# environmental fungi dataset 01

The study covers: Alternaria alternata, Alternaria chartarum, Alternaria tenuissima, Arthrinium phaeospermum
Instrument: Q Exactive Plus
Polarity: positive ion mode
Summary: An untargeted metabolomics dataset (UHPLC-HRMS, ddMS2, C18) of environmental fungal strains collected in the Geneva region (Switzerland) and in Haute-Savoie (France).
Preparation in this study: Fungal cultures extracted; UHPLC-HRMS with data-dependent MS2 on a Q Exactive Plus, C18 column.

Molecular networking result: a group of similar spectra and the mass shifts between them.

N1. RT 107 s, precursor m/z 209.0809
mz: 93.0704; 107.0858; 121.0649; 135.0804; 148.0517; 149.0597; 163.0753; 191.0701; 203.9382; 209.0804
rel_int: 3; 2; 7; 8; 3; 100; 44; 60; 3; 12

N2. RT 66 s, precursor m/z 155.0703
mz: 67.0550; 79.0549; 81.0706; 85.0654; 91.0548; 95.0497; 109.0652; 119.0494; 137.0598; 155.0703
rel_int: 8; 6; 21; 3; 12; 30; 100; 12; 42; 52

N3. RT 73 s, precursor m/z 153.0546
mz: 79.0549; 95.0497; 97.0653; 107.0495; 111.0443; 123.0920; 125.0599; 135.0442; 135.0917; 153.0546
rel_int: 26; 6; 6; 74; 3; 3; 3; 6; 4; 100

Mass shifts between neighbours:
N2 vs N3: delta m/z 2.0156, +H2
N1 vs N2: delta m/z 54.0106, +C3H2O

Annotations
N3: [M+H]+, C8H8O3, O=C(O)Cc1ccc(O)cc1, 4-hydroxyphenylacetic acid [level 2] The isomer 2-(hydroxymethyl)benzoic acid (O=C(O)c1ccccc1CO) fits about as well. (Phenols)
N2: Neutral losses: H2O (water) to 137.0598. [M+H]+ of Terrein (C8H10O3); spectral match. C1(=O)CC(CCC)C(=O)C1=O The spectrum does not separate it from CC=CC1=CC(=O)C(O)C1O.
N1: Neutral losses: H2O (water) to 191.0701, CH2O2 (formic acid (or H2O + CO)) to 163.0753. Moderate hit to 5-(3,4-Dihydroxybenzyl)-4,5-dihydrofuran-2(3H)-one, O=C1CCC(Cc2ccc(O)c(O)c2)O1; C11H12O4 as [M+H]+. The formula is firmer than the structure. Class: Phenols.
